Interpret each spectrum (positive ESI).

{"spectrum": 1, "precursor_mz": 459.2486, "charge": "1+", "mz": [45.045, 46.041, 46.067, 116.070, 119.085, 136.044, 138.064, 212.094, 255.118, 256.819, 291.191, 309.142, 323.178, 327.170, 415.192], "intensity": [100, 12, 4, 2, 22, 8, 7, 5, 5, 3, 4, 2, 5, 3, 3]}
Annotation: Not annotated.

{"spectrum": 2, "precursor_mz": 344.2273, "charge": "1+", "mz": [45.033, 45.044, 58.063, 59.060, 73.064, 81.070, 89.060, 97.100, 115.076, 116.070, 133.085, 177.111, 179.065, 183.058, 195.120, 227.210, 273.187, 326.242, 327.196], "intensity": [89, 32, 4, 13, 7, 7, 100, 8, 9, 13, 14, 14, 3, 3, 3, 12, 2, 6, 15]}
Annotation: heptaethylene glycol, OCCOCCOCCOCCOCCOCCOCCO; C14H30O8, [M+NH4]+. No standard was run. Class: Organooxygen compounds.
Peaks: 45.033 C2H5O+; 73.064 C4H9O+; 81.070 C6H9+; 89.060 C4H9O2+ from *CCOCCO; 133.085 C6H13O3+ from *CCOCCOCCO; 177.111 C8H17O4+ from *CCOCCOCCOCCO
Possible structures for C14H30O8 [M+NH4]+ (probability): heptaethylene glycol, OCCOCCOCCOCCOCCOCCOCCO: 0.94; other: 0.06

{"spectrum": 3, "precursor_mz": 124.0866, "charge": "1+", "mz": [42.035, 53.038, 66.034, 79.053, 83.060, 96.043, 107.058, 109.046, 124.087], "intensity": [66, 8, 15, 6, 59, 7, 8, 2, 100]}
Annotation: Composition C6H10N3+; not identified further.
Peaks: 42.035 C2H4N+ loss of C4H6N2; 53.038 C4H5+ loss of C2H5N3; 66.034 C4H4N+ loss of C2H6N2; 83.060 C4H7N2+ loss of C2H3N; 124.087 precursor

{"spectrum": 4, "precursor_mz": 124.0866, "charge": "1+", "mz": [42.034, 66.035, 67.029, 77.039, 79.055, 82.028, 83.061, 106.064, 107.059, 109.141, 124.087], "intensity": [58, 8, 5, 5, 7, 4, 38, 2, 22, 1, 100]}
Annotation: Composition C6H10N3+; not identified further.
Peaks: 42.034 C2H4N+ loss of C4H6N2; 67.029 C3H3N2+ loss of C3H7N; 83.061 C4H7N2+ loss of C2H3N; 124.087 precursor

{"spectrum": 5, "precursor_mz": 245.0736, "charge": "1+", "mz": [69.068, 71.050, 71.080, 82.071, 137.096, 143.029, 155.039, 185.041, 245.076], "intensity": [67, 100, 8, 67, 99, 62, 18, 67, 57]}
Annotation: Unknown.

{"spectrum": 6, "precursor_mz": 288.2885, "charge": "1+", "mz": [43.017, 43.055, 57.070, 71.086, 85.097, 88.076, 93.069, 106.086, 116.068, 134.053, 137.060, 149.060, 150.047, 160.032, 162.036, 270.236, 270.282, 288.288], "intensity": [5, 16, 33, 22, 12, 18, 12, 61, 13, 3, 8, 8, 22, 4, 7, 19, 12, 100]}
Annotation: Composition C17H38NO2+; not identified further.
Peaks: 43.017 C2H3O+; 43.055 C3H7+; 57.070 C4H9+; 71.086 C5H11+; 93.069 C7H9+; 288.288 precursor

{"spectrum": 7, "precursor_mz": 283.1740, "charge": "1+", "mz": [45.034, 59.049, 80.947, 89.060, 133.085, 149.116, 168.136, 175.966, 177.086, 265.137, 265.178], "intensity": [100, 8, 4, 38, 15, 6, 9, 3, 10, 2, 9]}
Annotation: Hexaethylene glycol, OCCOCCOCCOCCOCCOCCO; C12H26O7, [M+H]+. No standard was run. Class: Organooxygen compounds.
Peaks: 45.034 C2H5O+; 59.049 C3H7O+; 89.060 C4H9O2+ from *CCOCCO; 133.085 C6H13O3+ from *CCOCCOCCO; 149.116 C7H17O3+
Possible structures for C12H26O7 [M+H]+ (probability): Hexaethylene glycol, OCCOCCOCCOCCOCCOCCO: 0.94; other: 0.06

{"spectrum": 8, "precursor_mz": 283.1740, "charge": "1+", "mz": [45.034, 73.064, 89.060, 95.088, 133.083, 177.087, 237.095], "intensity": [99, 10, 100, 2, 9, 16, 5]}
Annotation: Hexaethylene glycol, OCCOCCOCCOCCOCCOCCO; C12H26O7, [M+H]+. No standard was run. Class: Organooxygen compounds.
Peaks: 45.034 C2H5O+; 73.064 C4H9O+; 89.060 C4H9O2+ from *CCOCCO
Possible structures for C12H26O7 [M+H]+ (probability): Hexaethylene glycol, OCCOCCOCCOCCOCCOCCO: 0.96; other: 0.04

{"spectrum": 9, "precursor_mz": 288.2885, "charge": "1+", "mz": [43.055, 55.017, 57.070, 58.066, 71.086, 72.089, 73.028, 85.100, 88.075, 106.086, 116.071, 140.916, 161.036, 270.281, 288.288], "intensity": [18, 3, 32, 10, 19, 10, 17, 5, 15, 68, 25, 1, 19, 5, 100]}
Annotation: Composition C17H38NO2+; not identified further.
Peaks: 43.055 C3H7+; 55.017 C3H3O+; 57.070 C4H9+; 71.086 C5H11+; 73.028 C3H5O2+; 288.288 precursor

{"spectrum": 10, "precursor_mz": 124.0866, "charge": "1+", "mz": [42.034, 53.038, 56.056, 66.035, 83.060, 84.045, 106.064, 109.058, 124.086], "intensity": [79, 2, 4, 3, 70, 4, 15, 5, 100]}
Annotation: Composition C6H10N3+; not identified further.
Peaks: 42.034 C2H4N+ loss of C4H6N2; 83.060 C4H7N2+ loss of C2H3N; 124.086 precursor

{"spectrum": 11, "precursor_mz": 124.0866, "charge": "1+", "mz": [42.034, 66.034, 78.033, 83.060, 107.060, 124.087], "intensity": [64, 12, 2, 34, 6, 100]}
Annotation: Composition C6H10N3+; not identified further.
Peaks: 42.034 C2H4N+ loss of C4H6N2; 66.034 C4H4N+ loss of C2H6N2; 83.060 C4H7N2+ loss of C2H3N; 107.060 C6H7N2+ loss of NH3; 124.087 precursor

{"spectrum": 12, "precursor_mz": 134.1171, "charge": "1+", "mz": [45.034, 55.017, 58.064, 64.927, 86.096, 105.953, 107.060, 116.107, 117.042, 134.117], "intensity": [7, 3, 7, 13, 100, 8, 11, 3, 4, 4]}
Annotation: Ion C6H16NO2+, likely [M+H]+ of C6H15NO2; structure open.
Peaks: 45.034 C2H5O+ loss of C4H11NO; 58.064 C3H8N+ loss of C3H8O2; 86.096 C5H12N+ loss of CH4O2; 134.117 precursor

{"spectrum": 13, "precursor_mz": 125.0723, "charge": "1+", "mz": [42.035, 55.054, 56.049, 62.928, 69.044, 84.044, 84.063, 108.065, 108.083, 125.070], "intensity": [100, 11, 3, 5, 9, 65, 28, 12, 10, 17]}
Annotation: Composition C6H9N2O+; not identified further.
Peaks: 42.035 C2H4N+ loss of C4H5NO; 55.054 C4H7+ loss of C2H2N2O; 69.044 C3H5N2+ loss of C3H4O; 84.044 C4H6NO+ loss of C2H3N; 125.070 precursor

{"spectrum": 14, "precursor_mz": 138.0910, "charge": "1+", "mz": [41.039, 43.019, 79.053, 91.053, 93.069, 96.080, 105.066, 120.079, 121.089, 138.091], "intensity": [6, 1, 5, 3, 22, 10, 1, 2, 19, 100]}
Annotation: Composition C8H12NO+; not identified further.
Peaks: 41.039 C3H5+ loss of C5H7NO; 79.053 C6H7+ loss of C2H5NO; 91.053 C7H7+ loss of CH5NO; 93.069 C7H9+ loss of CH3NO; 96.080 C6H10N+ loss of C2H2O; 121.089 C8H11N+•; 138.091 precursor
Possible structures (probability): 2,4,5-trimethyl-1-oxidopyridin-1-ium, Cc1cc(C)[n+]([O-])cc1C as [M+H]+: 0.05; 1-hydroxy-2,3,4-trimethylpyridin-1-ium, Cc1cc[n+](O)c(C)c1C as [M]+: 0.05; 2,4,6-Trimethylpyridine 1-oxide, Cc1cc(C)[n+]([O-])c(C)c1 as [M+H]+: 0.04; other: 0.86

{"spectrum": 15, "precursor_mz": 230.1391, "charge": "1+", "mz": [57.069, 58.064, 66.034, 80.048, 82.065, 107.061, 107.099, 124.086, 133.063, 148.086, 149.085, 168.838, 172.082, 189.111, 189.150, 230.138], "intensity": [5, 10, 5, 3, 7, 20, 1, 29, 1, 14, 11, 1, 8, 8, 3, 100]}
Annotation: Composition C12H16N5+; not identified further. Class: Diazines.
Peaks: 57.069 C4H9+; 58.064 C3H8N+; 66.034 C4H4N+; 82.065 C5H8N+; 107.061 C6H7N2+; 124.086 C6H10N3+; 148.086 C8H10N3+ loss of C4H6N2; 230.138 precursor

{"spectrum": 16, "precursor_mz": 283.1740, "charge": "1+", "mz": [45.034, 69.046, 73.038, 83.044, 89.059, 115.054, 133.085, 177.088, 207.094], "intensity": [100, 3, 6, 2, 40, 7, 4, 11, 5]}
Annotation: Hexaethylene glycol, OCCOCCOCCOCCOCCOCCO; C12H26O7, [M+H]+. No standard was run. Class: Organooxygen compounds.
Peaks: 45.034 C2H5O+; 89.059 C4H9O2+ from *CCOCCO; 115.054 C9H7+
Possible structures for C12H26O7 [M+H]+ (probability): Hexaethylene glycol, OCCOCCOCCOCCOCCOCCO: 0.95; other: 0.05

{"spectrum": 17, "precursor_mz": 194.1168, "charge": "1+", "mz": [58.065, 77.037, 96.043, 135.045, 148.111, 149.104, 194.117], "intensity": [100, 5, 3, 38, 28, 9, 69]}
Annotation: Ion C11H16NO2+, likely [M+H]+ of C11H15NO2; structure open.
Peaks: 58.065 C3H8N+; 135.045 C8H7O2+ loss of C3H9N; 194.117 precursor
Possible structures for C11H15NO2 [M+H]+ (probability): 3-(dimethylamino)-2-phenylpropanoic acid, CN(C)CC(C(=O)O)c1ccccc1: 0.27; other: 0.73

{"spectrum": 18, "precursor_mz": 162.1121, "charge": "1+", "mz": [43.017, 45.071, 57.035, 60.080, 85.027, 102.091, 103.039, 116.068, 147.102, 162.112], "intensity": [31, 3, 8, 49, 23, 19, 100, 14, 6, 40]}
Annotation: Composition C7H16NO3+; not identified further. Class: Organonitrogen compounds.
Peaks: 43.017 C2H3O+; 60.080 C3H10N+; 102.091 C5H12NO+ loss of C2H4O2; 103.039 C4H7O3+ loss of C3H9N; 162.112 precursor

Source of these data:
Source: Homo sapiens
MS platform: 6545 Q-TOF LC/MS
Study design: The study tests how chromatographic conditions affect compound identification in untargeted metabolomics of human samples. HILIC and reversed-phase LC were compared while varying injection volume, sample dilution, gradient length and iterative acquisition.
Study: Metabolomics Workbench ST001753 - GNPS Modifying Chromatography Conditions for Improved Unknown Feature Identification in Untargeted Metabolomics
